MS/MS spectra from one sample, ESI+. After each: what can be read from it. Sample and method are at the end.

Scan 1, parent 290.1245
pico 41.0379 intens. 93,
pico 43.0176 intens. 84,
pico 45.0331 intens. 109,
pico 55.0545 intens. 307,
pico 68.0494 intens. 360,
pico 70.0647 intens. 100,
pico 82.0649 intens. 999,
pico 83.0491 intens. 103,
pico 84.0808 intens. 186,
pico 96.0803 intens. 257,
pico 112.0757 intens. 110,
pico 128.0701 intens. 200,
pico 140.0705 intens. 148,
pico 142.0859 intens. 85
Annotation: Composition C12H20NO7+; not identified further. (p = 0.99). Retention 686 s.
Annotated peaks: m/z 41.0379 C3H5+; m/z 43.0176 C2H3O+; m/z 45.0331 C2H5O+; m/z 55.0545 C4H7+; m/z 68.0494 C4H6N+; m/z 70.0647 C4H8N+; m/z 82.0649 C5H8N+; m/z 83.0491 C5H7O+; m/z 84.0808 C5H10N+; m/z 96.0803 C6H10N+; m/z 112.0757 C6H10NO+; m/z 128.0701 C6H10NO2+; m/z 140.0705 C7H10NO2+; m/z 142.0859 C7H12NO2+

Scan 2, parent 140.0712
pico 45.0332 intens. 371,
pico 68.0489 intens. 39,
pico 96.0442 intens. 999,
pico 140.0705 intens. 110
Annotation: Composition C7H10NO2+; not identified further. (p = 0.99). Retention 692 s.
Annotated peaks: m/z 45.0332 C2H5O+ loss of C5H5NO; m/z 96.0442 C5H6NO+ loss of C2H4O; m/z 140.0705 C7H10NO2+ precursor

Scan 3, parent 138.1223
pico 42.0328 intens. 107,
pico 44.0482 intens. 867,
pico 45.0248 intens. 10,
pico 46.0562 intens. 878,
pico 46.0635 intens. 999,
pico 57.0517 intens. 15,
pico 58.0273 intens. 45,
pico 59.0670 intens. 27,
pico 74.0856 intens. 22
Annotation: Unassigned. Retention 715 s.

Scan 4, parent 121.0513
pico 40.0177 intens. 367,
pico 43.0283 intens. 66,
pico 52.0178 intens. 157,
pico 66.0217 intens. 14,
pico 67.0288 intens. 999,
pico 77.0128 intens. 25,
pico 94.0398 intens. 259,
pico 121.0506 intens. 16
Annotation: Purine, C5H4N4, [M+H]+, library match (level 2). SMILES c1ncc2nc[nH]c2n1. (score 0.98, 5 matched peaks). Retention 703 s.
Annotated peaks: m/z 40.0177 C2H2N+ loss of C3H3N3; m/z 52.0178 C3H2N+ loss of C2H3N3; m/z 67.0288 C3H3N2+ loss of C2H2N2; m/z 94.0398 C4H4N3+ loss of HCN; m/z 121.0506 C5H5N4+ precursor

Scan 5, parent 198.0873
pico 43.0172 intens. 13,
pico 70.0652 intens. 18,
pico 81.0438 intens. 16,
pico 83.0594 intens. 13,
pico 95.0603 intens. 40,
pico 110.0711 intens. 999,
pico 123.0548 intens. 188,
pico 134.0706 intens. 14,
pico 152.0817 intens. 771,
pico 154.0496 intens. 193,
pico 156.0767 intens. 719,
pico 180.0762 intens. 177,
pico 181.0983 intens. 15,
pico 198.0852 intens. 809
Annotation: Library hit: N-Acetylhistidine; C8H11N3O3; [M+H]+; CC(=O)NC(Cc1cnc[nH]1)C(=O)O. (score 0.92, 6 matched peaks). Retention 699 s.
Annotated peaks: m/z 95.0603 C5H7N2+; m/z 110.0711 C5H8N3+ histidine immonium; m/z 134.0706 C7H8N3+ loss of CH2O2 + H2O; m/z 152.0817 C7H10N3O+ loss of CH2O2; m/z 156.0767 C6H10N3O2+ loss of C2H2O; m/z 180.0762 C8H10N3O2+ loss of H2O; m/z 198.0852 C8H12N3O3+ precursor

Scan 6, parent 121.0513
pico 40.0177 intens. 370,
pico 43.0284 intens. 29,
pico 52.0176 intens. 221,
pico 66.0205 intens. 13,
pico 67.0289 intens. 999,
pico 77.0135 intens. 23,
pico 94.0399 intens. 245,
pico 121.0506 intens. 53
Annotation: C5H4N4, seen as [M+H]+. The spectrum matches Purine, c1ncc2nc[nH]c2n1 (MSI level 2). Regioisomers cannot be ruled out by MS2. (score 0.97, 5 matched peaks). Retention 698 s.
Annotated peaks: m/z 40.0177 C2H2N+ loss of C3H3N3; m/z 52.0176 C3H2N+ loss of C2H3N3; m/z 67.0289 C3H3N2+ loss of C2H2N2; m/z 94.0399 C4H4N3+ loss of HCN; m/z 121.0506 C5H5N4+ precursor

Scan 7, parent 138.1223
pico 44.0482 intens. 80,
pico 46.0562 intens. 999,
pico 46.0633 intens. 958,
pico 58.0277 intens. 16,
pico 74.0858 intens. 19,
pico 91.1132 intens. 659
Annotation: No annotation. Retention 714 s.

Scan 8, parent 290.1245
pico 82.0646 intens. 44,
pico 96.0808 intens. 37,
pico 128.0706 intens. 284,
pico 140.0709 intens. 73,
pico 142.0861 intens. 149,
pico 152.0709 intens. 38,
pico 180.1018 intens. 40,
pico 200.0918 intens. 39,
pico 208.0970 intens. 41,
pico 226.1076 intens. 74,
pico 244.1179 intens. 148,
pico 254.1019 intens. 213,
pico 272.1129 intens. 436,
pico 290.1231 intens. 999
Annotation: Composition C12H20NO7+; not identified further. (p = 0.99). Retention 686 s.
Annotated peaks: m/z 82.0646 C5H8N+; m/z 96.0808 C6H10N+; m/z 128.0706 C6H10NO2+; m/z 140.0709 C7H10NO2+; m/z 142.0861 C7H12NO2+; m/z 152.0709 C8H10NO2+; m/z 180.1018 C10H14NO2+; m/z 200.0918 C9H14NO4+ loss of C3H6O3; m/z 208.0970 C11H14NO3+ loss of CH6O4; m/z 226.1076 C11H16NO4+ loss of CH2O2 + H2O; m/z 244.1179 C11H18NO5+ loss of CH2O2; m/z 254.1019 C12H16NO5+ loss of 2 H2O; m/z 272.1129 C12H18NO6+ loss of H2O; m/z 290.1231 C12H20NO7+ precursor

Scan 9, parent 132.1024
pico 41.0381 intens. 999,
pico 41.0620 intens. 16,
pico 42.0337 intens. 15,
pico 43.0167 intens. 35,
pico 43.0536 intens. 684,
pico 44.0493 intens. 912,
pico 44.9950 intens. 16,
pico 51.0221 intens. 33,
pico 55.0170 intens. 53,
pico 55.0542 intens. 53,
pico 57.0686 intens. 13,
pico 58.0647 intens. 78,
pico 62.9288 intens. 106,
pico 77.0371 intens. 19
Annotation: Level 3: C6H13NO2 | [M+H]+ | Leucine or isomer | CC(C)CC(N)C(=O)O The isomer Norleucine (CCCCC(N)C(=O)O) fits about as well. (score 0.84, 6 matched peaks). Retention 705 s.
Annotated peaks: m/z 41.0381 C3H5+ loss of C3H9NO2; m/z 43.0536 C3H7+ loss of C3H7NO2; m/z 44.0493 C2H6N+ loss of C4H8O2; m/z 55.0170 C3H3O+ loss of C3H11NO; m/z 55.0542 C4H7+ loss of C2H7NO2

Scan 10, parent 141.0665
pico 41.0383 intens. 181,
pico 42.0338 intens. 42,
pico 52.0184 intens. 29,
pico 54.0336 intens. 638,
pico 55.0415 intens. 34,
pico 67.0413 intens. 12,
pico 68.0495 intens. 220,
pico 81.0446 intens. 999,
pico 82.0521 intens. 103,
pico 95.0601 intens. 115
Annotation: Ion C6H9N2O2+, likely [M+H]+ of C6H8N2O2; structure open. (p = 1.00). Retention 716 s.
Possible structures for C6H8N2O2 [M+H]+ (probability): imidazole propionate, O=C(O)CCc1c[nH]cn1 (0.39); O=C(O)CC1C=CNC=N1 (in silico) (0.05); 2-(1,2-dihydropyrazin-2-yl)acetic acid, O=C(O)CC1C=NC=CN1 (0.04); none of these (0.52)
Annotated peaks: m/z 41.0383 C3H5+; m/z 42.0338 C2H4N+ loss of C4H5NO2; m/z 54.0336 C3H4N+ loss of C3H5NO2; m/z 68.0495 C4H6N+ loss of C2H3NO2; m/z 81.0446 C4H5N2+ loss of C2H4O2; m/z 95.0601 C5H7N2+ loss of CH2O2

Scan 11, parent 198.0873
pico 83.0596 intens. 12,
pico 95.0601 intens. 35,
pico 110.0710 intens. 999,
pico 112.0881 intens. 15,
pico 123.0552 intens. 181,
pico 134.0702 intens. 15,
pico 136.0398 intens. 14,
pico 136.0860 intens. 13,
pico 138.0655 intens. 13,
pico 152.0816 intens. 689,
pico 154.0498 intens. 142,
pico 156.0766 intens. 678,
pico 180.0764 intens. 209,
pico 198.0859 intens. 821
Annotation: N-Acetylhistidine, C8H11N3O3, [M+H]+, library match (level 2). SMILES CC(=O)NC(Cc1cnc[nH]1)C(=O)O Isomers are not excluded. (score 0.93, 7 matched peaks). Retention 701 s.
Annotated peaks: m/z 95.0601 C5H7N2+; m/z 110.0710 C5H8N3+ histidine immonium; m/z 134.0702 C7H8N3+ loss of CH2O2 + H2O; m/z 152.0816 C7H10N3O+ loss of CH2O2; m/z 156.0766 C6H10N3O2+ loss of C2H2O; m/z 180.0764 C8H10N3O2+ loss of H2O; m/z 198.0859 C8H12N3O3+ precursor

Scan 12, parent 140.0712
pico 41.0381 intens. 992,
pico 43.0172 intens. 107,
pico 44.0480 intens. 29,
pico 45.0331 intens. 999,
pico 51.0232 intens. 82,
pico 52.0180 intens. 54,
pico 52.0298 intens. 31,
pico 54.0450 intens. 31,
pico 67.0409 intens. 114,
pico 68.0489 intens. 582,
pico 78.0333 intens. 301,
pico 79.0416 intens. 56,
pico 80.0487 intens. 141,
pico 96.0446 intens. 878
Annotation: Composition C7H10NO2+; not identified further. (p = 0.97). Retention 695 s.
Possible structures for C7H10NO2 [M]+ (probability): 1-(2-hydroxyethyl)pyridin-1-ium-3-ol, OCC[n+]1cccc(O)c1 (0.18); none of these (0.82)
Annotated peaks: m/z 41.0381 C3H5+ loss of C4H5NO2; m/z 43.0172 C2H3O+ loss of C5H7NO; m/z 45.0331 C2H5O+ loss of C5H5NO; m/z 51.0232 C4H3+ loss of C3H7NO2; m/z 52.0180 C3H2N+ loss of C4H8O2; m/z 68.0489 C4H6N+ loss of C3H4O2; m/z 78.0333 C5H4N+ loss of C2H6O2; m/z 80.0487 C5H6N+ loss of C2H4O2; m/z 96.0446 C5H6NO+ loss of C2H4O

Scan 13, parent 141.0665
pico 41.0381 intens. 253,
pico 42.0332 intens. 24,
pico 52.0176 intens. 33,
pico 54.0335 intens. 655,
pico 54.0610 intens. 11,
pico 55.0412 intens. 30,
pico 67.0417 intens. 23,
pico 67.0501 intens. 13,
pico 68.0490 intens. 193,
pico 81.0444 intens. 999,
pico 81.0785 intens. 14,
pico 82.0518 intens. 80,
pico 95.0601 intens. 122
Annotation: Ion C6H9N2O2+, likely [M+H]+ of C6H8N2O2; structure open. (p = 1.00). Retention 713 s.
Possible structures for C6H8N2O2 [M+H]+ (probability): imidazole propionate, O=C(O)CCc1c[nH]cn1 (0.39); O=C(O)CC1C=CNC=N1 (in silico) (0.05); 2-(1,2-dihydropyrazin-2-yl)acetic acid, O=C(O)CC1C=NC=CN1 (0.04); none of these (0.52)
Annotated peaks: m/z 41.0381 C3H5+; m/z 54.0335 C3H4N+ loss of C3H5NO2; m/z 68.0490 C4H6N+ loss of C2H3NO2; m/z 81.0444 C4H5N2+ loss of C2H4O2; m/z 95.0601 C5H7N2+ loss of CH2O2

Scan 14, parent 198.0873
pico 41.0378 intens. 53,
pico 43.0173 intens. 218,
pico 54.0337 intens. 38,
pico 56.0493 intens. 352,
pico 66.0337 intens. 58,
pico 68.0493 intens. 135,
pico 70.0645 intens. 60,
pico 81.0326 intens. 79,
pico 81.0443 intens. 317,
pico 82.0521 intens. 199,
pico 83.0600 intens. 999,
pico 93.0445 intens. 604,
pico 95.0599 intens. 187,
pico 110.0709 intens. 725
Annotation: Level 2: N-Acetylhistidine | C8H11N3O3 | [M+H]+ | CC(=O)NC(Cc1cnc[nH]1)C(=O)O Stereochemistry is not determined. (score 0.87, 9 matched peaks). Retention 702 s.
Annotated peaks: m/z 43.0173 C2H3O+; m/z 56.0493 C3H6N+; m/z 68.0493 C4H6N+; m/z 81.0443 C4H5N2+ (*Cc1cnc[nH]1); m/z 83.0600 C4H7N2+ (*Cc1cnc[nH]1); m/z 93.0445 C5H5N2+; m/z 95.0599 C5H7N2+; m/z 110.0709 C5H8N3+ histidine immonium

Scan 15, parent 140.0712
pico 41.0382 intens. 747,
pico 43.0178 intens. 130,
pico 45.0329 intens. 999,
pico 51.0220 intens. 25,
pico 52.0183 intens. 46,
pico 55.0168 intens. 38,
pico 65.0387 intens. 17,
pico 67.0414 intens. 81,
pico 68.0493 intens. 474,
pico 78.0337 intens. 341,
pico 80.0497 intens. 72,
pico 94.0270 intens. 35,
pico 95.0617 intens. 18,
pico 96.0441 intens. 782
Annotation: Composition C7H10NO2+; not identified further. (p = 0.97). Retention 693 s.
Possible structures for C7H10NO2 [M]+ (probability): 1-(2-hydroxyethyl)pyridin-1-ium-3-ol, OCC[n+]1cccc(O)c1 (0.18); none of these (0.82)
Annotated peaks: m/z 41.0382 C3H5+ loss of C4H5NO2; m/z 43.0178 C2H3O+ loss of C5H7NO; m/z 45.0329 C2H5O+ loss of C5H5NO; m/z 52.0183 C3H2N+ loss of C4H8O2; m/z 68.0493 C4H6N+ loss of C3H4O2; m/z 78.0337 C5H4N+ loss of C2H6O2; m/z 80.0497 C5H6N+ loss of C2H4O2; m/z 96.0441 C5H6NO+ loss of C2H4O

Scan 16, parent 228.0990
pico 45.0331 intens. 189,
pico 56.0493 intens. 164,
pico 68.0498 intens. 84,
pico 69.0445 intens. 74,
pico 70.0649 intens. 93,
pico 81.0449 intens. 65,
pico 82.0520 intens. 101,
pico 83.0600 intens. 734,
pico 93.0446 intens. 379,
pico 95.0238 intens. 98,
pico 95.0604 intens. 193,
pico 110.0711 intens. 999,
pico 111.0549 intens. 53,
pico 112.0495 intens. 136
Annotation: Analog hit: Carnosine | NCCC(=O)NC(Cc1c[nH]cn1)C(=O)O | [M+H]+ | delta +0.9840 | +O -HN. Likely C9H13N3O4, observed as [M+H]+. Suggests NH replaced by O (such as amide to acid). The link is tentative. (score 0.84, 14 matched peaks). Retention 685 s.
Annotated peaks: m/z 56.0493 C3H6N+; m/z 68.0498 C4H6N+; m/z 81.0449 C4H5N2+; m/z 83.0600 C4H7N2+; m/z 93.0446 C5H5N2+; m/z 95.0238 C4H3N2O+; m/z 95.0604 C5H7N2+; m/z 110.0711 C5H8N3+; m/z 111.0549 C5H7N2O+

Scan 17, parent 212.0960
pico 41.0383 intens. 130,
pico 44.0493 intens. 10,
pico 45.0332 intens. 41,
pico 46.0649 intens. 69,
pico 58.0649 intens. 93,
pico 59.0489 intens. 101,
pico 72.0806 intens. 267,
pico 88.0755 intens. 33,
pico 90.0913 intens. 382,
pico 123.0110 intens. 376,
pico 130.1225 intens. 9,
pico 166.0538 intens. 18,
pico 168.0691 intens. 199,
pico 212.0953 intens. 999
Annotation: Composition C7H18NO4S+; not identified further. (p = 1.00). Retention 691 s.
Annotated peaks: m/z 41.0383 C3H5+; m/z 45.0332 C2H5O+; m/z 46.0649 C2H8N+; m/z 58.0649 C3H8N+; m/z 59.0489 C3H7O+; m/z 72.0806 C4H10N+; m/z 88.0755 C4H10NO+; m/z 90.0913 C4H12NO+; m/z 123.0110 C3H7O3S+ loss of C4H11NO; m/z 166.0538 C5H12NO3S+ loss of C2H6O; m/z 168.0691 C5H14NO3S+ loss of C2H4O; m/z 212.0953 C7H18NO4S+ precursor

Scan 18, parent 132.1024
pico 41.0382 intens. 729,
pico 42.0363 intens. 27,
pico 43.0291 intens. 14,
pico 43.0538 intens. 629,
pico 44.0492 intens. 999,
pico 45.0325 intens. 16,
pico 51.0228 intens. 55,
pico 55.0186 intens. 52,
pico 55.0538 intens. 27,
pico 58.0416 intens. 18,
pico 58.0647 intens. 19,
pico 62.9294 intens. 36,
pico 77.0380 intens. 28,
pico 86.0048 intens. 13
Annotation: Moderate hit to Leucine, CC(C)CC(N)C(=O)O; C6H13NO2 as [M+H]+. The formula is firmer than the structure. The isomer Norleucine (CCCCC(N)C(=O)O) fits about as well. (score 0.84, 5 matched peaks). Retention 708 s.
Annotated peaks: m/z 41.0382 C3H5+ loss of C3H9NO2; m/z 43.0538 C3H7+ loss of C3H7NO2; m/z 44.0492 C2H6N+ loss of C4H8O2; m/z 55.0186 C3H3O+ loss of C3H11NO; m/z 55.0538 C4H7+ loss of C2H7NO2

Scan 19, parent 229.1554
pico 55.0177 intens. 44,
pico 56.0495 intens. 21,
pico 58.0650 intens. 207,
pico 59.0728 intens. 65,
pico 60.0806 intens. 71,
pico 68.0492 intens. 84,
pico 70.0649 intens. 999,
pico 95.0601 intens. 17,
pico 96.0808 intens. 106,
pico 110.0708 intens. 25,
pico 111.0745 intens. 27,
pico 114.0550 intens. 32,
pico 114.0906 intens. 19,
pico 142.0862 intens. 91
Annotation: Composition C11H21N2O3+; not identified further. (p = 0.99). Retention 696 s.
Possible structures for C11H20N2O3 [M]+ (probability): Tmap, CC(C(=O)N1CCCC1C(=O)[O-])[N+](C)(C)C (0.30); none of these (0.70)
Annotated peaks: m/z 55.0177 C3H3O+; m/z 58.0650 C3H8N+; m/z 60.0806 C3H10N+; m/z 68.0492 C4H6N+; m/z 70.0649 C4H8N+; m/z 96.0808 C6H10N+; m/z 142.0862 C7H12NO2+ loss of C4H9NO

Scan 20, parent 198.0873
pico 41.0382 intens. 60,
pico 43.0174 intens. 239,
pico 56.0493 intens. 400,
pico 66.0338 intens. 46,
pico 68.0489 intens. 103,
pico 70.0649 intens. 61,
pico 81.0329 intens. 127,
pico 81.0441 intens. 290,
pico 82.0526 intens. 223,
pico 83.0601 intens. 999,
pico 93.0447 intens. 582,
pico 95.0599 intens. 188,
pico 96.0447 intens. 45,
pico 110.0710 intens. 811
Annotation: [M+H]+ of N-Acetylhistidine (C8H11N3O3); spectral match. CC(=O)NC(Cc1cnc[nH]1)C(=O)O. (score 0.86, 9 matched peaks). Retention 700 s.
Annotated peaks: m/z 43.0174 C2H3O+; m/z 56.0493 C3H6N+; m/z 68.0489 C4H6N+; m/z 81.0441 C4H5N2+ (*Cc1cnc[nH]1); m/z 83.0601 C4H7N2+ (*Cc1cnc[nH]1); m/z 93.0447 C5H5N2+; m/z 95.0599 C5H7N2+; m/z 110.0710 C5H8N3+ histidine immonium

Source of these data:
Organism: Mus musculus
Instrument: Agilent 6545 series quadrupole
Sample: material: feces; mouse group: B; strain: C57BL/6; time: day 14
Dataset: Microbe-metabolite associations linked to the rebounding murine gut microbiome post-colonization with vancomycin resistant Enterococcus faecium
Repository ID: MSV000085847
